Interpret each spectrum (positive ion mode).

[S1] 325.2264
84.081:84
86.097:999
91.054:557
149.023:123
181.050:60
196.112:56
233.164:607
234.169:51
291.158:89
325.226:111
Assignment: The ion is C21H29N2O+. Eluted at 8.0 min.
Peak formulas, by exact mass: 325.226 C21H29N2O+ (precursor) | 233.164 C14H21N2O+ | 196.112 C14H14N+ | 91.054 C7H7+ | 86.097 C5H12N+ | 84.081 C5H10N+

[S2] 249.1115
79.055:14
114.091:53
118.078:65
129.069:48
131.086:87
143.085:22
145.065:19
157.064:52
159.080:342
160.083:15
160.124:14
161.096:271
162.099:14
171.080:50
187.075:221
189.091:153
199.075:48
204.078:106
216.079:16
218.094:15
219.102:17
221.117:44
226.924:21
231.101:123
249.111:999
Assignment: The ion is C14H17O4+. Eluted at 7.6 min.
Peak formulas, by exact mass: 249.111 C14H17O4+ (precursor) | 231.101 C14H15O3+ | 221.117 C13H17O3+ | 219.102 C13H15O3+ | 204.078 C12H12O3+• | 199.075 C13H11O2+ | 189.091 C12H13O2+ | 187.075 C12H11O2+ | 171.080 C12H11O+ | 161.096 C11H13O+ | 159.080 C11H11O+ | 157.064 C11H9O+ | 145.065 C10H9O+ | 143.085 C11H11+ | 131.086 C10H11+ | 129.069 C10H9+ | 118.078 C9H10+• | 79.055 C6H7+

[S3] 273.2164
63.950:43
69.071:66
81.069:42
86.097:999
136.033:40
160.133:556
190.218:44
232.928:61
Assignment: C14H29N2O3+; most likely C14H28N2O3 as [M+H]+. No structure assigned. Eluted at 7.6 min.
Peak formulas, by exact mass: 160.133 C8H18NO2+ | 86.097 C5H12N+ | 81.069 C6H9+ | 69.071 C5H9+

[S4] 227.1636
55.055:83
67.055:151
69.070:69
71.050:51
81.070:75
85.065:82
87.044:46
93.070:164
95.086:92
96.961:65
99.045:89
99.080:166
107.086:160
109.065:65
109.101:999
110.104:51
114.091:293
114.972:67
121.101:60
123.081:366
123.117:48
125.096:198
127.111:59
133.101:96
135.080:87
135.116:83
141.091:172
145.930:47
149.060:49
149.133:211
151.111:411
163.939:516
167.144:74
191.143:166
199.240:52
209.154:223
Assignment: C13H23O3+; most likely C13H22O3 as [M+H]+. No structure assigned. Eluted at 7.8 min.
Peak formulas, by exact mass: 209.154 C13H21O2+ | 191.143 C13H19O+ | 167.144 C11H19O+ | 151.111 C10H15O+ | 149.133 C11H17+ | 141.091 C8H13O2+ | 135.116 C10H15+ | 133.101 C10H13+ | 127.111 C8H15O+ | 125.096 C8H13O+ | 123.117 C9H15+ | 123.081 C8H11O+ | 121.101 C9H13+ | 109.101 C8H13+ | 109.065 C7H9O+ | 107.086 C8H11+ | 99.080 C6H11O+ | 99.045 C5H7O2+ | 95.086 C7H11+ | 93.070 C7H9+ | 87.044 C4H7O2+ | 85.065 C5H9O+ | 81.070 C6H9+ | 71.050 C4H7O+ | 69.070 C5H9+ | 67.055 C5H7+ | 55.055 C4H7+

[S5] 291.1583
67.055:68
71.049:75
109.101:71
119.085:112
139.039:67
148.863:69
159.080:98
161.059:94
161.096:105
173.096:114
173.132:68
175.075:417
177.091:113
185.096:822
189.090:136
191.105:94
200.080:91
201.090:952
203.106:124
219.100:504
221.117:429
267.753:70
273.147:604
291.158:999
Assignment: The ion is C17H23O4+. Eluted at 7.9 min.
Possible structures for C17H24O5 [M+H-H2O]+ (probability): Vaccinol P, CC(=CCc1ccc(O)c2c1C(CC(O)C(C)O)OC2)CO, p=15% | Cytosporin A, CCCCCC1=C(C=O)C2OC(C)(C)C(O)CC23OC3C1=O, p=3% | other, p=82%
Peak formulas, by exact mass: 291.158 C17H23O4+ (precursor) | 273.147 C17H21O3+ | 221.117 C13H17O3+ | 219.100 C13H15O3+ | 203.106 C13H15O2+ | 201.090 C13H13O2+ | 189.090 C12H13O2+ | 185.096 C13H13O+ | 177.091 C11H13O2+ | 175.075 C11H11O2+ | 173.132 C13H17+ | 173.096 C12H13O+ | 161.096 C11H13O+ | 159.080 C11H11O+ | 139.039 C7H7O3+ | 119.085 C9H11+ | 109.101 C8H13+ | 71.049 C4H7O+ | 67.055 C5H7+

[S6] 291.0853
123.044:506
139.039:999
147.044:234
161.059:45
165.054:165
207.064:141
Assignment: C15H14O6, seen as [M+H]+. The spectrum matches epicatechin, c1c(O)cc(O)c2c1OC(c1ccc(O)c(O)c1)C(O)C2 (MSI level 2). Ambiguous: 3`,4,4`,5,7-Pentahydroxyflavan (Oc1cc(O)c2c(c1)OC(c1ccc(O)c(O)c1)CC2O) fits too. Eluted at 7.5 min.
Peak formulas, by exact mass: 207.064 C11H11O4+ | 165.054 C9H9O3+ | 161.059 C10H9O2+ | 147.044 C9H7O2+ | 139.039 C7H7O3+ | 123.044 C7H7O2+

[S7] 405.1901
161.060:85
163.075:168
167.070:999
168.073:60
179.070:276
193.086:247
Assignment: The ion is C22H29O7+. Eluted at 7.7 min.
Peak formulas, by exact mass: 193.086 C11H13O3+ | 179.070 C10H11O3+ | 167.070 C9H11O3+ | 163.075 C10H11O2+ | 161.060 C10H9O2+

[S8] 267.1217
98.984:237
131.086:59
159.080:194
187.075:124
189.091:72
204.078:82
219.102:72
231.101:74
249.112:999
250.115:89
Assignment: C14H19O5+; most likely C14H18O5 as [M+H]+. No structure assigned. Eluted at 7.6 min.
Peak formulas, by exact mass: 249.112 C14H17O4+ | 231.101 C14H15O3+ | 219.102 C13H15O3+ | 189.091 C12H13O2+ | 187.075 C12H11O2+ | 159.080 C11H11O+ | 131.086 C10H11+

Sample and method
Organisms in the study include: Bacteria, Fungi
Instrument: Q Exactive Plus
Preparation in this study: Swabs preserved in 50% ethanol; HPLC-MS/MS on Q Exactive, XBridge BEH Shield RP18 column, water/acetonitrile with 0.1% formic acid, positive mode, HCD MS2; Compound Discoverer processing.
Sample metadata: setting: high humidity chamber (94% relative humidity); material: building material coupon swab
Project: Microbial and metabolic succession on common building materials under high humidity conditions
